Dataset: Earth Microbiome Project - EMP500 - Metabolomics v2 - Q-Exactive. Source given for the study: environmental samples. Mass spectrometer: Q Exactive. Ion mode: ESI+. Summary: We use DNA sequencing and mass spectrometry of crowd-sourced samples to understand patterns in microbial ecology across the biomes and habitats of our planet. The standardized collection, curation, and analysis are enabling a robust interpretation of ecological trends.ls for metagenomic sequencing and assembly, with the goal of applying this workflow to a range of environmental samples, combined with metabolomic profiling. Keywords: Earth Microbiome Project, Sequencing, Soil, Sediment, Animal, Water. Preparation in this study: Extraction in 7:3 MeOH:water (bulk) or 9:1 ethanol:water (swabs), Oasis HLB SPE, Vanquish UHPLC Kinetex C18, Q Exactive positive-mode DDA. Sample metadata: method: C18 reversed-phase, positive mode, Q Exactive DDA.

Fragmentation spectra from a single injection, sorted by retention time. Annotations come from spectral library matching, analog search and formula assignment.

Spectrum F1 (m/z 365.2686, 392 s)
strong (>30%): 55.0547 [C4H7+] 67.0545 [C5H7+] 69.0701 [C5H9+] 81.0700 [C6H9+] 83.0856 [C6H11+] 93.0698 [C7H9+] 95.0855 [C7H11+] 97.0647 [C6H9O+] 97.1011 [C7H13+] 109.1011 [C8H13+] 121.1011 [C9H13+] 129.0544
medium (5-30%): 57.0339 [C3H5O+] 79.0544 [C6H7+] 107.0855 [C8H11+] 123.1168 [C9H15+] 133.1011 [C10H13+] 365.2667 [C22H37O4+ precursor]
What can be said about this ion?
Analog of FA 20:3;O2; mass difference +26.0157, +C2H2. Formula C22H36O4, [M+H]+. Most simply C2H2 more (two carbons and a double bond), position undetermined. The link is tentative.

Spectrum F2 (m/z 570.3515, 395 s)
strong (>30%): 86.0964 [C5H12N+] 146.9815 [C2H5NaO4P+]
medium (5-30%): 69.0701 [C5H9+] 81.0698 [C6H9+] 83.0855 [C6H11+] 95.0851 [C7H11+] 365.3043 [C23H41O3+] 511.2790 [C25H45NaO7P+ (C3H9N lost)] 570.3502 [C28H54NNaO7P+ precursor]
weak (<5%): 55.0546 67.0544 [C5H7+] 97.0649 97.1011 [C7H13+] 104.1068 [C5H14NO+] 107.0853 [C8H11+] 121.1012 [C9H13+] 129.0544 [C6H9O3+] 387.2853 [C23H40NaO3+ (C5H14NO4P lost)]
Best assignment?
Ion C28H54NNaO7P+, likely [M+Na]+ of C28H54NO7P; structure open.

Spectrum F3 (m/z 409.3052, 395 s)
strong (>30%): 129.0654 [C5H9N2O2+] 130.0497 [C5H8NO3+] 147.0760 [C5H11N2O3+]
medium (5-30%): 81.0699 [C6H9+] 83.0605 [C4H7N2+] 84.0446 [C4H6NO+] 91.8688 95.0851 [C7H11+] 101.0707 [C4H9N2O+] 102.0547 [C4H8NO2+] 109.1008 [C8H13+] 245.2265 [C18H29+ (C5H12N2O4 lost)] 271.9898 409.3025 [C23H41N2O4+ precursor]
What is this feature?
Ion C23H41N2O4+, likely [M+H]+ of C23H40N2O4; structure open.

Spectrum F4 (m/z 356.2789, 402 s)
strong (>30%): 102.0548 [C4H8NO2+] 120.0653 [C4H10NO3+]
medium (5-30%): 56.0499 [C3H6N+] 69.0699 [C5H9+] 74.0602 [C3H8NO+] 83.0856 [C6H11+] 91.8651 91.8704 121.1010 [C9H13+] 146.0270 350.2263
Annotation?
C20H37NO4, seen as [M+H]+: FA 16:1 amide of threonine. Could also be FA 16:1 amide of homoserine.

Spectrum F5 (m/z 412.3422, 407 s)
strong (>30%): 85.0284 [C4H5O2+] 412.3412 [C24H46NO4+ precursor]
medium (5-30%): 60.0811 [C3H10N+] 87.0440 [C4H7O2+] 251.2368 [C17H31O+ (C7H15NO3 lost)] 269.2471 [C17H33O2+ (C7H13NO2 lost)] 353.2682 [C21H37O4+ (C3H9N lost)]
weak (<5%): 57.0702 69.0701 71.0856 73.0288 81.0699 95.0854 [C7H11+] 97.1011 135.1169
Best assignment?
[M+H]+ of CAR 17:1, C24H45NO4 (rule-based lipid annotation).

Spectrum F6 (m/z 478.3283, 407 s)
strong (>30%): 306.3152 [C21H40N+ (C3H9O6P lost)] 324.3260 [C21H42NO+ (C3H7O5P lost)]
medium (5-30%): 67.0544 [C5H7+] 69.0700 [C5H9+] 70.0655 [C4H8N+] 81.0699 [C6H9+] 83.0856 [C6H11+] 84.0806 [C5H10N+] 95.0857 [C7H11+] 97.1009 [C7H13+] 142.0267 [C2H9NO4P+] 155.0102 [C3H8O5P+] 404.2931 [C21H43NO4P+ (C3H6O2 lost)] 460.3187 [C24H47NO5P+ (H2O lost)] 478.3281 [C24H49NO6P+ precursor]
weak (<5%): 58.0657 123.1168 [C9H15+] 173.0206 [C3H10O6P+]
What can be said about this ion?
[M+H]+ of LPE O-19:2, C24H48NO6P.

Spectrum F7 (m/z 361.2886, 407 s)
strong (>30%): 361.2882 [C27H37+ precursor]
medium (5-30%): 69.0702 [C5H9+] 81.0699 [C6H9+] 95.0852 [C7H11+] 109.1010 [C8H13+] 157.1011 [C12H13+] 195.1162 [C15H15+ (C12H22 lost)] 197.1322 [C15H17+ (C12H20 lost)] 209.1315 [C16H17+ (C11H20 lost)] 211.1476 [C16H19+ (C11H18 lost)] 221.1319 [C17H17+ (C10H20 lost)] 223.1478 [C17H19+ (C10H18 lost)] 249.1634 [C19H21+ (C8H16 lost)] 346.2650 [C26H34+•]
weak (<5%): 183.1166 [C14H15+ (C13H22 lost)] 250.1720 [C19H22+•] 251.1797 [C19H23+ (C8H14 lost)] 279.2105 [C21H27+ (C6H10 lost)]
Identity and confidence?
Ion formula C27H37+; adduct and structure open.

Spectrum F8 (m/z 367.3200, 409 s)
strong (>30%): 69.0701 [C5H9+] 81.0699 [C6H9+] 83.0855 [C6H11+] 95.0854 [C7H11+] 367.3206 [C23H43O3+ precursor]
medium (5-30%): 55.0546 [C4H7+] 57.0339 [C3H5O+] 57.0703 [C4H9+] 67.0545 [C5H7+] 71.0857 [C5H11+] 93.0698 [C7H9+] 97.1011 [C7H13+] 107.0851 [C8H11+] 109.1010 [C8H13+] 111.1167 [C8H15+] 121.1011 [C9H13+] 123.1166 [C9H15+] 135.1169 [C10H15+]
Which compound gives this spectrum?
Ion formula C23H43O3+; adduct and structure open.

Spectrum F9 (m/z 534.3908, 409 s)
strong (>30%): 104.1068 [C5H14NO+]
medium (5-30%): 86.0964 [C5H12N+] 124.9996 [C2H6O4P+] 184.0731 [C5H15NO4P+] 534.3907 [C28H57NO6P+ precursor]
weak (<5%): 60.0811 [C3H10N+]
Best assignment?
Ion formula C28H57NO6P+; adduct and structure open.

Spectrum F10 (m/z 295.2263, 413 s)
strong (>30%): 67.0545 [C5H7+] 69.0701 [C5H9+] 81.0699 [C6H9+] 83.0857 [C6H11+] 87.0440 [C4H7O2+] 93.0697 [C7H9+] 95.0854 [C7H11+] 97.1010 [C7H13+ (C11H18O3 lost)] 99.0440 [C5H7O2+ (C13H24O lost)] 109.1010 [C8H13+ (C10H18O3 lost)] 115.0386 119.0853 [C9H11+ (C9H20O3 lost)] 127.0390 133.1009 [C10H13+ (C8H18O3 lost)] 165.1632 259.2065 277.2160 295.2257 [C18H31O3+ precursor]
What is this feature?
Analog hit: FA 18:2 | [M+H]+ | delta +13.9793 | +O -H2. Likely C18H30O3, observed as [M+H]+. The formula is firmer than the structure.

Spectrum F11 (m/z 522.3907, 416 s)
strong (>30%): 104.1068 [C5H14NO+]
medium (5-30%): 86.0964 [C5H12N+] 124.9996 [C2H6O4P+] 184.0730 [C5H15NO4P+] 522.3909 [C27H57NO6P+ precursor]
weak (<5%): 60.0812
Which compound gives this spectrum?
[M+H]+ of LPC O-19:1, C27H56NO6P.

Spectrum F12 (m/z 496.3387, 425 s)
strong (>30%): 104.1068 [C5H14NO+] 184.0731 [C5H15NO4P+] 355.3205 [C22H43O3+ (C2H8NO4P lost)]
medium (5-30%): 57.0703 [C4H9+] 60.0810 [C3H10N+] 62.0604 [C2H8NO+] 71.0858 [C5H11+] 85.1009 [C6H13+] 86.0965 [C5H12N+] 97.1011 [C7H13+] 124.9998 [C2H6O4P+] 155.0099 [C3H8O5P+] 324.3249 [C21H42NO+ (C3H9O6P lost)] 455.3105
weak (<5%): 51.0034 67.0545 [C5H7+] 118.0448 344.8144
Best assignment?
Ion formula C24H51NO7P+; adduct and structure open.

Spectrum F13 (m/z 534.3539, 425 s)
strong (>30%): 393.3357 [C25H45O3+ (C2H8NO4P lost)]
medium (5-30%): 55.0546 [C4H7+] 67.0545 [C5H7+] 69.0701 [C5H9+] 81.0700 [C6H9+] 83.0856 [C6H11+] 93.0699 [C7H9+] 95.0854 [C7H11+] 97.1013 [C7H13+] 104.1069 109.1012 [C8H13+] 121.1009 [C9H13+]
weak (<5%): 79.0543 107.0854 112.0502 123.1166 [C9H15+] 135.1167 [C10H15+] 362.3421
Identity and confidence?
lysophosphatidylethanolamine; LPE 22:2; C27H52NO7P; [M+H]+.

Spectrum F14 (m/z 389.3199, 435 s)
strong (>30%): 83.0855 [C6H11+] 389.3196 [C29H41+ precursor]
medium (5-30%): 55.0546 [C4H7+] 57.0703 [C4H9+] 69.0701 [C5H9+] 97.1010 [C7H13+] 157.1010 [C12H13+] 195.1165 [C15H15+ (C14H26 lost)] 209.1321 [C16H17+ (C13H24 lost)] 211.1478 [C16H19+ (C13H22 lost)] 223.1480 [C17H19+ (C12H22 lost)] 235.1480 [C18H19+ (C11H22 lost)] 249.1633 [C19H21+ (C10H20 lost)] 250.1712 [C19H22+•] 251.1789 [C19H23+ (C10H18 lost)]
weak (<5%): 71.0857 [C5H11+] 81.0699 [C6H9+] 95.0854 [C7H11+]
Best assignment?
Best ion formula, uncertain: C29H41+.

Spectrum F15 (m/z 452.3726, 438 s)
strong (>30%): 85.0284 [C4H5O2+] 452.3734 [C27H50NO4+ precursor]
medium (5-30%): 60.0812 [C3H10N+] 83.0855 [C6H11+]
weak (<5%): 55.0547 67.0545 69.0702 [C5H9+] 81.0700 95.0856 [C7H11+] 97.1010 107.0852 109.1012 144.1018 157.0495
Best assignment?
Ion formula C27H50NO4+; adduct and structure open. Class: Fatty Acyls.

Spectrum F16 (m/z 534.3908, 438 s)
strong (>30%): 86.0964 [C5H12N+] 104.1068 [C5H14NO+] 184.0730 [C5H15NO4P+] 534.3909 [C28H57NO6P+ precursor]
medium (5-30%): 60.0811 [C3H10N+] 124.9996 [C2H6O4P+] 181.0257 [C5H10O5P+] 240.0991 [C8H19NO5P+]
weak (<5%): 71.0731
Best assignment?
Ion formula C28H57NO6P+; adduct and structure open.

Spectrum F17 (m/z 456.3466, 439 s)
strong (>30%): 361.2888 [C27H37+ (C2H9NO3 lost)] 379.2991 [C27H39O+ (C2H7NO2 lost)]
medium (5-30%): 95.0855 [C7H11+] 157.1011 [C12H13+] 159.1166 [C12H15+] 183.1165 [C14H15+] 195.1166 [C15H15+] 197.1320 [C15H17+] 207.1165 [C16H15+] 209.1321 [C16H17+] 225.1272 [C16H17O+] 235.1477 [C18H19+] 249.1636 [C19H21+] 335.2727 [C25H35+ (C4H11NO3 lost)] 349.2889 [C26H37+ (C3H9NO3 lost)] 397.3095 [C27H41O2+ (C2H5NO lost)]
weak (<5%): 83.0855 [C6H11+] 221.1315 [C17H17+]
Which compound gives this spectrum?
Best ion formula, uncertain: C29H46NO3+. This ion alone may not settle the call.

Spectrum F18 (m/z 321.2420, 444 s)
strong (>30%): 95.0854 [C7H11+] 321.2419 [C20H33O3+ precursor]
medium (5-30%): 69.0701 [C5H9+] 81.0699 [C6H9+] 109.1010 [C8H13+] 123.0802 [C8H11O+ (C12H22O2 lost)] 123.1167 [C9H15+ (C11H18O3 lost)] 145.1010 [C11H13+ (C9H20O3 lost)] 151.1115 [C10H15O+ (C10H18O2 lost)] 179.1427 [C12H19O+ (C8H14O2 lost)] 191.1063 [C12H15O2+ (C8H18O lost)] 207.2103 265.1797 303.2314 [C20H31O2+ (H2O lost)]
weak (<5%): 67.0545 [C5H7+] 93.0697 [C7H9+] 121.1010 [C9H13+] 131.0854 [C10H11+ (C10H22O3 lost)]
Identity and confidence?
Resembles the [M+H-H2O]+ spectrum of FA 20:2;O (m/z 307.2632); the precursor differs by +O -H2. That gives C20H33O3+. The scaffold is a hypothesis.

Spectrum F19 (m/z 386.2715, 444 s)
strong (>30%): 104.0526 [C4H10NS+] 133.0315 [C5H9O2S+] 150.0580 [C5H12NO2S+]
medium (5-30%): 56.0499 [C3H6N+] 338.2670 345.2383
weak (<5%): 61.0109 [C2H5S+] 81.0697 [C6H9+] 95.0853 [C7H11+] 102.0548 [C4H8NO2+] 107.1337 205.8813 292.2622 [C19H34NO+ (C2H6O2S lost)] 322.3869 337.1711 355.2862 364.8238
Identity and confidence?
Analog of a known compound (CCCCCCCCCCCCCCCCCC(=O)NC(CCSC)C(=O)O); mass difference -30.0470, -C2H6. Ion C21H40NO3S+, neutral C21H39NO3S.

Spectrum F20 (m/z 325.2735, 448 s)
strong (>30%): 67.0545 [C5H7+] 81.0700 [C6H9+] 83.0856 [C6H11+] 93.0698 [C7H9+] 95.0854 [C7H11+] 107.0854 [C8H11+] 109.1011 [C8H13+] 121.1011 [C9H13+] 135.1166 [C10H15+ (C10H22O3 lost)] 261.2573 307.2633 [C20H35O2+ (H2O lost)]
medium (5-30%): 55.0547 [C4H7+] 69.0701 [C5H9+] 79.0543 [C6H7+] 97.1012 [C7H13+] 149.1324 [C11H17+ (C9H20O3 lost)] 271.2423 [C20H31+ (3 H2O lost)] 289.2519 [C20H33O+ (2 H2O lost)]
Annotation?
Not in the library, but it fragments like FA 20:3 offset by +18.0106 = +H2O. Ion formula C20H37O3+. Likely change: water added: a hydrated form, or a less dehydrated ion of the same compound. The link is tentative.

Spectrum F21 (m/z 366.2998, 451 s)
strong (>30%): 60.0448 [C2H6NO+] 268.2998 [C18H38N+ (C4H2O3 lost)] 366.3000 [C22H40NO3+ precursor]
medium (5-30%): 67.0545 [C5H7+] 69.0701 [C5H9+] 81.0700 [C6H9+] 83.0856 [C6H11+] 95.0856 [C7H11+] 107.0854 [C8H11+] 109.1012 [C8H13+] 114.1276 [C7H16N+] 121.1010 [C9H13+] 159.1167 [C12H15+] 173.1320 [C13H17+ (C9H23NO3 lost)] 306.2778 [C20H36NO+ (C2H4O2 lost)] 324.2897 [C20H38NO2+ (C2H2O lost)]
weak (<5%): 97.1011 [C7H13+] 123.1170 [C9H15+]
What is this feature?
Ion formula C22H40NO3+; adduct and structure open.

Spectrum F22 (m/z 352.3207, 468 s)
strong (>30%): 62.0604 [C2H8NO+] 352.3210 [C22H42NO2+ precursor]
medium (5-30%): 67.0545 [C5H7+] 81.0700 [C6H9+] 83.0856 [C6H11+] 95.0854 [C7H11+] 109.1012 [C8H13+] 335.2933 [C22H39O2+ (NH3 lost)]
weak (<5%): 69.0702 [C5H9+] 79.0545 91.0543 93.0697 97.1009 [C7H13+] 121.1011 [C9H13+] 135.1169 159.1429 195.8250 334.3121
Best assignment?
Level 3: NAE 20:2 | C22H41NO2 | [M+H]+.

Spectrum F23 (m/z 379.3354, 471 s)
strong (>30%): 157.1010 [C12H13+] 159.1166 [C12H15+] 379.3356 [C28H43+ precursor]
medium (5-30%): 69.0702 [C5H9+] 81.0698 [C6H9+] 83.0855 [C6H11+] 95.0854 [C7H11+] 97.1011 [C7H13+] 109.1011 [C8H13+] 171.1163 [C13H15+]
weak (<5%): 57.0702 [C4H9+] 123.1166 [C9H15+] 183.1164 [C14H15+ (C14H28 lost)] 185.1324 [C14H17+ (C14H26 lost)] 197.1320 [C15H17+ (C13H26 lost)] 199.1480 [C15H19+ (C13H24 lost)] 211.1474 [C16H19+ (C12H24 lost)] 253.1953 [C19H25+ (C9H18 lost)]
What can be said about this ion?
Ion formula C28H43+; adduct and structure open.

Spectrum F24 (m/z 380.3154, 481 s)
strong (>30%): 90.0548 [C3H8NO2+]
medium (5-30%): 69.0701 [C5H9+] 81.0699 [C6H9+] 83.0854 [C6H11+] 95.0854 [C7H11+] 109.1010 [C8H13+] 121.1009 [C9H13+] 273.2574 [C20H33+ (C3H9NO3 lost)] 380.3174 [C23H42NO3+ precursor]
weak (<5%): 67.0544 [C5H7+] 93.0698 97.0643 97.1010 107.0853 [C8H11+] 133.1013 135.1165 [C10H15+] 161.1320 [C12H17+] 291.2678 [C20H35O+ (C3H7NO2 lost)]
Annotation?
Ion C23H42NO3+, likely [M+H]+ of C23H41NO3; structure open. Class: Carboxylic acids and derivatives.

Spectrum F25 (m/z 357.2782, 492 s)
strong (>30%): 357.2789 [C24H37O2+ precursor]
medium (5-30%): 67.0546 [C5H7+] 81.0700 [C6H9+] 93.0701 [C7H9+] 95.0855 [C7H11+] 109.1012 [C8H13+] 119.0856 [C9H11+] 121.1012 [C9H13+] 131.0859 [C10H11+] 133.1012 [C10H13+] 135.1174 [C10H15+] 145.1006 [C11H13+] 159.1166 [C12H15+ (C12H22O2 lost)] 161.1322 [C12H17+ (C12H20O2 lost)] 173.1322 [C13H17+ (C11H20O2 lost)] 187.1475 [C14H19+ (C10H18O2 lost)] 198.8020 201.1627 [C15H21+ (C9H16O2 lost)]
What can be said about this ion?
Ion formula C24H37O2+; adduct and structure open.

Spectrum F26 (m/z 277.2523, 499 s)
strong (>30%): 81.0699 [C6H9+ (C13H24O lost)] 95.0854 [C7H11+ (C12H22O lost)] 133.1009 [C10H13+ (C9H20O lost)] 259.2416 [C19H31+ (H2O lost)] 277.2521 [C19H33O+ precursor]
medium (5-30%): 57.0703 67.0545 71.0859 93.0698 [C7H9+ (C12H24O lost)] 107.0852 [C8H11+ (C11H22O lost)] 109.1010 [C8H13+ (C11H20O lost)] 119.0855 [C9H11+ (C10H22O lost)] 121.1009 [C9H13+ (C10H20O lost)] 123.1167 [C9H15+ (C10H18O lost)] 135.1166 [C10H15+ (C9H18O lost)] 147.1165 [C11H15+ (C8H18O lost)] 161.1323 [C12H17+ (C7H16O lost)] 175.1477 [C13H19+ (C6H14O lost)]
Identity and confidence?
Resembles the [M+H-H2O]+ spectrum of FA 18:2 (m/z 263.2369); the precursor differs by +CH2. Ion formula C19H33O+. Probably one more CH2 (methylated form or homolog); the site is not known. Treat the relationship as a lead only.

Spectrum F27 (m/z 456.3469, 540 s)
strong (>30%): 406.3110 [C28H40NO+ (CH6O2 lost)] 424.3207 [C28H42NO2+ (CH4O lost)] 438.3360 [C29H44NO2+ (H2O lost)] 456.3455 [C29H46NO3+ precursor]
medium (5-30%): 69.8912 91.8649 91.8698 256.2616 378.3142 [C27H40N+ (C2H6O3 lost)]
Identity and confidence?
Ion formula C29H46NO3+; adduct and structure open.

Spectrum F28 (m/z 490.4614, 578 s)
strong (>30%): 234.2213 [C16H28N+]
medium (5-30%): 82.0651 [C5H8N+] 91.8679 222.2219 [C15H28N+] 252.2320 [C16H30NO+] 262.2529 [C18H32N+]
weak (<5%): 167.8289 270.9989
Best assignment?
Ion formula C32H60NO2+; adduct and structure open.

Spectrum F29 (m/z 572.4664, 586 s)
strong (>30%): 283.2052 [C20H27O+]
medium (5-30%): 171.0806 [C12H11O+] 175.1115 [C12H15O+] 241.1582 [C17H21O+]
weak (<5%): 91.8678 133.0647 185.0941 189.1275 199.1111 [C14H15O+] 213.1271 240.1512 301.2160
Annotation?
Best ion formula, uncertain: C36H62NO4+.
